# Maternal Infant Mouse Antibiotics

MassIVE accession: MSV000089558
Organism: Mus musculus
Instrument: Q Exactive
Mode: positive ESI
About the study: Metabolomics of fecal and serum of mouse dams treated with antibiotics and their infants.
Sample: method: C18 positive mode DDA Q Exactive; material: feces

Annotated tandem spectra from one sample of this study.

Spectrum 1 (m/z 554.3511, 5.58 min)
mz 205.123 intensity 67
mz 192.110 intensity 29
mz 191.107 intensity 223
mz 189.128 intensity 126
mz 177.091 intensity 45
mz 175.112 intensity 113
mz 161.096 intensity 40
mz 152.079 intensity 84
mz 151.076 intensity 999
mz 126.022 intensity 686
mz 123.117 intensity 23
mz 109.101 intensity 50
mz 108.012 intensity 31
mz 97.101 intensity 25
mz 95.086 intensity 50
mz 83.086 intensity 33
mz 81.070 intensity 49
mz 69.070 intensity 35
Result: Composition C30H52NO6S+; not identified further. Likely class: Prenol lipids. Estimated probability 0.99.

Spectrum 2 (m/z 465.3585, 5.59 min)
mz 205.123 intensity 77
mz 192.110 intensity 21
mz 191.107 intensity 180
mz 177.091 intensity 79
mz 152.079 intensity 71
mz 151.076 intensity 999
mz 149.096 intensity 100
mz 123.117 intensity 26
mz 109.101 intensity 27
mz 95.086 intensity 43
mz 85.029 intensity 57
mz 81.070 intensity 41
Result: Composition C28H49O5+; not identified further. Likely class: Prenol lipids. Estimated probability 0.98.

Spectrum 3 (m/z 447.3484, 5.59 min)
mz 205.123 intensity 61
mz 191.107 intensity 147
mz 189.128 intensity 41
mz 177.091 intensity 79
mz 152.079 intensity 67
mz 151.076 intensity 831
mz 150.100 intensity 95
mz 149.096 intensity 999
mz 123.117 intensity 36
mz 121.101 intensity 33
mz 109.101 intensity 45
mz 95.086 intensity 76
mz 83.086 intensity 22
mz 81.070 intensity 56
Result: Composition C28H47O4+; not identified further. Likely class: Prenol lipids. Estimated probability 0.92.
Chance of each structure for C28H46O4 [M+H]+: 13'-Carboxy-gamma-tocopherol, Cc1c(O)cc2c(c1C)OC(C)(CCCC(C)CCCC(C)CCCC(C)C(=O)O)CC2: 0.45; COc1cc(C)c2c(c1)CCC(C)(CCCC(C)CCCC(C)CCCC(C)C(=O)O)O2: 0.05; none of these: 0.50

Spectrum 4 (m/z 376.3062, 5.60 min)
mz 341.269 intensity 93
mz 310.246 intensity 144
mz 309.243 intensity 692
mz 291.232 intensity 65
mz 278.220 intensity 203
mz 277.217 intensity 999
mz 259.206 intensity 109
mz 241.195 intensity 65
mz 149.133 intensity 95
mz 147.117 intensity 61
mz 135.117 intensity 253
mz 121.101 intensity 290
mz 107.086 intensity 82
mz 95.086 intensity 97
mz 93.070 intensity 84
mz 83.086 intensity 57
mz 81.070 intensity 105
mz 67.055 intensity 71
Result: Likely formula C20H38O5 ([M+NH4]+, ion C20H42NO5+). Likely class: Fatty Acyls. Estimated probability 0.98.

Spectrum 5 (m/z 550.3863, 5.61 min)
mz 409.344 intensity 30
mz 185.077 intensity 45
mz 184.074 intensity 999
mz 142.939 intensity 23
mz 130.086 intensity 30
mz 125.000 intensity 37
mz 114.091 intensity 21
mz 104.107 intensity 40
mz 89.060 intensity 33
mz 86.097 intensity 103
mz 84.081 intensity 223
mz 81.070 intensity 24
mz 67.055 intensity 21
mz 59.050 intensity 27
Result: lysophosphatidylcholine; LPC 20:1; C28H56NO7P; [M+H]+. Double-bond position and branching are not determined.

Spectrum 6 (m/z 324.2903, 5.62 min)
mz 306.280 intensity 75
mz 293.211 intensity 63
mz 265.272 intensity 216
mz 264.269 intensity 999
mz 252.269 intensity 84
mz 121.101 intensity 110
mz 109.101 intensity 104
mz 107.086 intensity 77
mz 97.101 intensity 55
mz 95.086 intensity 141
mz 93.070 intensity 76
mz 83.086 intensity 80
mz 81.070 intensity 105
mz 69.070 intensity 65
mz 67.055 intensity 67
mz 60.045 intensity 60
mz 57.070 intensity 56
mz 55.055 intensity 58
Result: Composition C20H38NO2+; not identified further. Likely class: Sphingolipids. Estimated probability 1.00.

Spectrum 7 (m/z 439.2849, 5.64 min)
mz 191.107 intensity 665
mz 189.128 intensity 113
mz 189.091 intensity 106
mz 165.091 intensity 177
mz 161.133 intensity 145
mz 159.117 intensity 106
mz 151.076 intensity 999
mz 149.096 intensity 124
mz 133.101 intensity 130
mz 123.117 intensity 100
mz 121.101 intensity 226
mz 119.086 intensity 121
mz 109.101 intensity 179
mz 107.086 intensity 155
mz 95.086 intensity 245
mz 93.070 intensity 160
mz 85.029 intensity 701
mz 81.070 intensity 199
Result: Composition C28H39O4+; not identified further. Estimated probability 0.93.

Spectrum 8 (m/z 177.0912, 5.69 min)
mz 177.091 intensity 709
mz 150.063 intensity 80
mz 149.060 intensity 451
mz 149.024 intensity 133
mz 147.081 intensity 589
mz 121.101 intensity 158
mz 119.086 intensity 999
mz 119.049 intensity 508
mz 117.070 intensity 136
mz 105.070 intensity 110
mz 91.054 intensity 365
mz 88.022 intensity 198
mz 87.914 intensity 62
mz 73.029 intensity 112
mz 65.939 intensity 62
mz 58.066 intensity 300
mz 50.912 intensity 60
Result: Composition C11H13O2+; not identified further. Likely class: Benzodioxoles. Estimated probability 1.00.
Chance of each structure for C11H14O3 [M+H-H2O]+: 1-(6-methyl-1,3-benzodioxol-5-yl)propan-2-ol, Cc1cc2c(cc1CC(C)O)OCO2: 0.16; none of these: 0.84

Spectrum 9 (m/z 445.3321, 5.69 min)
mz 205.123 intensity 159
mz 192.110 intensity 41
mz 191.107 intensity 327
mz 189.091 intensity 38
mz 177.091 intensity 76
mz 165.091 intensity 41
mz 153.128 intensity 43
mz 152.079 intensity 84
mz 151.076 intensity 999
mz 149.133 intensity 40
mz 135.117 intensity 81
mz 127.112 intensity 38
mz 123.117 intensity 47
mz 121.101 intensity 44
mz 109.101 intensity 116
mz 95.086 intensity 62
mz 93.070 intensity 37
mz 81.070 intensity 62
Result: Composition C28H45O4+; not identified further. Likely class: Prenol lipids. Estimated probability 1.00.

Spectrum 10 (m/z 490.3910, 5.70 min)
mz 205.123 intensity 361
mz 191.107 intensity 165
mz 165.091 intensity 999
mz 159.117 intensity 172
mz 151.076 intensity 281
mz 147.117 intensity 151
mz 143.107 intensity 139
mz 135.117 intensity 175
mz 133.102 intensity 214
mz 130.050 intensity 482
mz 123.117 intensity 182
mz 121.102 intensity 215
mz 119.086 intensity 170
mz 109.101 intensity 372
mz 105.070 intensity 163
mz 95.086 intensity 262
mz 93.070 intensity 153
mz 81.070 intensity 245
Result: Composition C30H52NO4+; not identified further. Likely class: Prenol lipids. Estimated probability 0.97.

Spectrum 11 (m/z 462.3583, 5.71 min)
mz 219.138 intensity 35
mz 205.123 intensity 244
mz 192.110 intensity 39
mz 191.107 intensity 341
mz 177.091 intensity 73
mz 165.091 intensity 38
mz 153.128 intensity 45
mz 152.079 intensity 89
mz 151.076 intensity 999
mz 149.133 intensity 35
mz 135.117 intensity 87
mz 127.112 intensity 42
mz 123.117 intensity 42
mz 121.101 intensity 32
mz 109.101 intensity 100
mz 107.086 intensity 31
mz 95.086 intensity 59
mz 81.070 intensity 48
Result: Likely formula C28H44O4 ([M+NH4]+, ion C28H48NO4+). Likely class: Prenol lipids. Estimated probability 0.99.

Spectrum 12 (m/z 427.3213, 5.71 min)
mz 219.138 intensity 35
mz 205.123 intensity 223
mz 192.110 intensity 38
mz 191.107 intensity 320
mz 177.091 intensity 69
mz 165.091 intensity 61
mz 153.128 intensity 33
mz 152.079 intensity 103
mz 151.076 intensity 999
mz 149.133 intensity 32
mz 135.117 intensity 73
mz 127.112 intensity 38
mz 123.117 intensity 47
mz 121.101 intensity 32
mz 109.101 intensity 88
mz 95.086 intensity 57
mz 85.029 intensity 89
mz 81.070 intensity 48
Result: Level 3: related to the [M+H]+ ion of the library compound, CC(C)=CCCC(C)=CCCC(C)=CCC=C(C)CCc1cc(O)cc(O)c1O, with +C2H4 (+28.0313 Da). Formula C28H42O3, [M+H]+. The formula is firmer than the structure.

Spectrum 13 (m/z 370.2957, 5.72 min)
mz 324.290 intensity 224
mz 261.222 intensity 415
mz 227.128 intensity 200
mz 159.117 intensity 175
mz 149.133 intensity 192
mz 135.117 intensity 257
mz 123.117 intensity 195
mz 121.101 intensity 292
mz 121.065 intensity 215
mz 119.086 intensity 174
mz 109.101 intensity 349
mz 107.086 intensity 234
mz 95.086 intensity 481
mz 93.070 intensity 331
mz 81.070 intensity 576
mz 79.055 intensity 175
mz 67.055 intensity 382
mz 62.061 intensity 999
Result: Composition C21H40NO4+; not identified further. Estimated probability 1.00.

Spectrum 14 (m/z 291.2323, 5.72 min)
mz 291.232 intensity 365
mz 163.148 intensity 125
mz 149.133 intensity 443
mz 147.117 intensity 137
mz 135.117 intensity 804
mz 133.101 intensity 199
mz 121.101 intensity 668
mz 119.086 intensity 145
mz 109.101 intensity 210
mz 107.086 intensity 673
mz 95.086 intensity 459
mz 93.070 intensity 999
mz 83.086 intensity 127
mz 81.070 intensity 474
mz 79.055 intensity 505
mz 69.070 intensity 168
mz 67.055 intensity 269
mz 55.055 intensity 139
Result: Composition C19H31O2+; not identified further. Likely class: Fatty Acyls. Estimated probability 1.00.

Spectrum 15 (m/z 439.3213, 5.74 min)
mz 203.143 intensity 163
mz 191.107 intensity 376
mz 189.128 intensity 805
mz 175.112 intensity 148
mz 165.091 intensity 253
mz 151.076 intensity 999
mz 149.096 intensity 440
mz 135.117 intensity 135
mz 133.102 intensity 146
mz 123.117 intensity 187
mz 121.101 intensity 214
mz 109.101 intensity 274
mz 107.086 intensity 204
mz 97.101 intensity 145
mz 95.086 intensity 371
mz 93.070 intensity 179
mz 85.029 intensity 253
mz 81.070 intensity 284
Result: Composition C29H43O3+; not identified further. Estimated probability 0.90.

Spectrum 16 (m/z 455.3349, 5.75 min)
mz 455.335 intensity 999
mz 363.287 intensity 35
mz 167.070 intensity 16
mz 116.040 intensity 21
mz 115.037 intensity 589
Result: Likely formula C24H48O6 ([M+Na]+, ion C24H48NaO6+). Estimated probability 1.00.

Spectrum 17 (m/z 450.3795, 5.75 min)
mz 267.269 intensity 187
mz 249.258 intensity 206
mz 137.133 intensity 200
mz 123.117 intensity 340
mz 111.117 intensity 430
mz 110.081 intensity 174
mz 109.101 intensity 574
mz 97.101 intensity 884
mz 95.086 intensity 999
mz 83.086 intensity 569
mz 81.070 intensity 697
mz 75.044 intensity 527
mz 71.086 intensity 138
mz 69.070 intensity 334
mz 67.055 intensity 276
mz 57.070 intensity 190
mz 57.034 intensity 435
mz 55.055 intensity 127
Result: Likely formula C24H48O6 ([M+NH4]+, ion C24H52NO6+). Likely class: Fatty Acyls. Estimated probability 0.97.

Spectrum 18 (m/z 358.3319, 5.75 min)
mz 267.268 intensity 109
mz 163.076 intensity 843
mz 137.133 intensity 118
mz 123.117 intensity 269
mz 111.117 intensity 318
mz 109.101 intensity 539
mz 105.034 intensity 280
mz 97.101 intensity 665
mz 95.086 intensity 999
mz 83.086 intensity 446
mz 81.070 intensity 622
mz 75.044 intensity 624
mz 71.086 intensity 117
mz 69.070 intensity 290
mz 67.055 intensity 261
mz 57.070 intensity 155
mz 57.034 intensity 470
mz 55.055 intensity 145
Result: Composition C21H44NO3+; not identified further. Estimated probability 0.96.

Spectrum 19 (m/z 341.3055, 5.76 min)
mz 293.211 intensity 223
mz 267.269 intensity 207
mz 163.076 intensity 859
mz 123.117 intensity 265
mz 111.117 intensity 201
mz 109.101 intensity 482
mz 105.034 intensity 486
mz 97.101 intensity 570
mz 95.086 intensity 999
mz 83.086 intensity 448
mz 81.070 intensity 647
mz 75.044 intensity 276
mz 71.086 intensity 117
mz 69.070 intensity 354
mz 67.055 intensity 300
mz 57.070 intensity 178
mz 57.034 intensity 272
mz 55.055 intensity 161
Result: Composition C21H41O3+; not identified further. Estimated probability 1.00.

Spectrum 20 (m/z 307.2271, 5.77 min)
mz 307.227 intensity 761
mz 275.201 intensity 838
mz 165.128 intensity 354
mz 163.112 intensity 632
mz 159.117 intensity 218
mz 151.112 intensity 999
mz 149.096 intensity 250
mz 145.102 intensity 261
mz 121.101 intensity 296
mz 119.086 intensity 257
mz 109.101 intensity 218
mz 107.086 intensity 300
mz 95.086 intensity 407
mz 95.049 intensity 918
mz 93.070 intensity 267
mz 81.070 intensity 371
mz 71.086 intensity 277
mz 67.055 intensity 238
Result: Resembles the [M+H-H2O]+ spectrum of FA 18:3;O2 (m/z 293.2111); the precursor differs by +CH2. That gives C19H31O3+. Reads as one more CH2 (methylated form or homolog). Treat the relationship as a lead only.

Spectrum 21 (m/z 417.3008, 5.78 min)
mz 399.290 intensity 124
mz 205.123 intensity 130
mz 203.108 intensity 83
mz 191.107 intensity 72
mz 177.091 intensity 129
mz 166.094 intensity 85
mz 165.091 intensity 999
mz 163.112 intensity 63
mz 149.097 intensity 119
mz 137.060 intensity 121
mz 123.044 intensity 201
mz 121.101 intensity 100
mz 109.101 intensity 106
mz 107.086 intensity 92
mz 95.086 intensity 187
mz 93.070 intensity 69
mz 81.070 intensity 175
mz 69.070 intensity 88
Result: Composition C26H41O4+; not identified further. Estimated probability 0.99.

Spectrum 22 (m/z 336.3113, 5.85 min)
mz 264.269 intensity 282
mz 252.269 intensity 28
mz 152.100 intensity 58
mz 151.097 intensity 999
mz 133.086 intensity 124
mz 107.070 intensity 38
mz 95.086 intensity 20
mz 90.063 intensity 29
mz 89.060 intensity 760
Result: Composition C18H42NO4+; not identified further. Likely class: Organooxygen compounds. Estimated probability 0.98.

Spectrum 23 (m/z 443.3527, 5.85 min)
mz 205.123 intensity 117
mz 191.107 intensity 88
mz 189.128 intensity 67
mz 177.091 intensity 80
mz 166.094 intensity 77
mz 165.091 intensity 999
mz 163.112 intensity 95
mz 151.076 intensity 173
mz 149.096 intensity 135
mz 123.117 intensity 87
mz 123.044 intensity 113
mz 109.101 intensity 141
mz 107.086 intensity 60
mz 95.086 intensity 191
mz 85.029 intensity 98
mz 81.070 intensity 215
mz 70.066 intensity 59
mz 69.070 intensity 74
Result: Composition C29H47O3+; not identified further. Likely class: Prenol lipids. Estimated probability 1.00.

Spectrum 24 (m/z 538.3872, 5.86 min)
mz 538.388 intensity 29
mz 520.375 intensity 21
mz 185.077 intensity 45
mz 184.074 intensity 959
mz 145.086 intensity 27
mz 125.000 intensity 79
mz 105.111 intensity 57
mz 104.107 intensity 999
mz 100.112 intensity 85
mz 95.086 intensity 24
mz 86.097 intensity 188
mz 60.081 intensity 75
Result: Lipid: LPC 19:0 (C27H56NO7P, [M+H]+).

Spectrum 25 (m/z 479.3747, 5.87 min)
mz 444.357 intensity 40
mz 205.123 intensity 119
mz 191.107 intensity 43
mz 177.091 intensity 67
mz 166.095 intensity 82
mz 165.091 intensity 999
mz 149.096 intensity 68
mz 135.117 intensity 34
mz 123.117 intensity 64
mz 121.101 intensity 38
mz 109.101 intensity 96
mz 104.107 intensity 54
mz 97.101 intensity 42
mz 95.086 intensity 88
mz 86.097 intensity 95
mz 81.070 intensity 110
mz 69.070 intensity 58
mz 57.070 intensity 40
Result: Likely formula C29H50O5 ([M+H]+, ion C29H51O5+). Likely class: Prenol lipids. Estimated probability 0.95.
Chance of each structure for C29H50O5 [M+H]+: Cc1c(C)c2c(c(C)c1O)CCC(C)(CCCC(C)CCCC(C)(O)CCC(O)C(C)(C)O)O2: 0.30; Cc1c(C)c2c(c(C)c1O)CCC(C)(CCCC(CO)CCCC(CO)CCCC(C)CO)O2: 0.12; CCC(O)C(O)CCC(C)(O)CCCC(C)CCCC1(C)CCc2c(C)c(O)c(C)c(C)c2O1: 0.06; none of these: 0.52

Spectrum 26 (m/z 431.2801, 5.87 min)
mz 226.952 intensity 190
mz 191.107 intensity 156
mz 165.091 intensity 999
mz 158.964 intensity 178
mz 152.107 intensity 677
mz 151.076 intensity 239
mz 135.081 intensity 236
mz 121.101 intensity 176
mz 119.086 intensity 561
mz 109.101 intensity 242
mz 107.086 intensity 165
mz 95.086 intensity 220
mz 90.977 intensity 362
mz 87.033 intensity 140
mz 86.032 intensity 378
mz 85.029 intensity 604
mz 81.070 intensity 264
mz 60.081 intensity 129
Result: Composition C26H39O5+; not identified further. This ion alone may not settle the call. Estimated probability 0.92.

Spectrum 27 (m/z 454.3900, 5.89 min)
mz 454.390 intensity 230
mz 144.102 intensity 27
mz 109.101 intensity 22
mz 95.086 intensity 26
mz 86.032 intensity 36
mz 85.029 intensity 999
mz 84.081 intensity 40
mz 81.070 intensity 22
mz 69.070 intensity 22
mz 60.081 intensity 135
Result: CAR 20:1, C27H51NO4, [M+H]+; acylcarnitine by its class-specific fragments.

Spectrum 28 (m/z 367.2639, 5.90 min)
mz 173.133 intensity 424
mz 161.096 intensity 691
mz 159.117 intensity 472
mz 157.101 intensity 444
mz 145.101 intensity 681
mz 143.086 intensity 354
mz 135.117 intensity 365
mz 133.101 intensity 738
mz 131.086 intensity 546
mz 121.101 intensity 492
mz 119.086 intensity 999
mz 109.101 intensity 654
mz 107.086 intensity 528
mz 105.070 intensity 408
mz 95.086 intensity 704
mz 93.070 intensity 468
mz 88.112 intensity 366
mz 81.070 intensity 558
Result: Composition C25H35O2+; not identified further. Likely class: Prenol lipids. Estimated probability 0.99.
Chance of each structure: CC(C=O)=CC=CC=C(C)C=CC=C(C)C=CC1C(C)=CC(O)CC1(C)C as [M+H]+: 0.19; CC(C=O)=CC=CC=C(C)C=CC=C(C)C=CC1(O)C(C)(C)CCCC1(C)O as [M+H-H2O]+: 0.08; none of these: 0.73

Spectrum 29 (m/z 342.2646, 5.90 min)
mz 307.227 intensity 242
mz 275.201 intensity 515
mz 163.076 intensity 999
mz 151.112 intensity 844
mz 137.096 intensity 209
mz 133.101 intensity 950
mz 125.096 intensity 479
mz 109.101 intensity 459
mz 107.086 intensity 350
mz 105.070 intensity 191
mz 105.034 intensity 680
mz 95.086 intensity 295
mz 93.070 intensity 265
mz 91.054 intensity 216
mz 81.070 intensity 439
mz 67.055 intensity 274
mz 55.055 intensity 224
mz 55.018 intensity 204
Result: Composition C19H36NO4+; not identified further. Estimated probability 0.99.
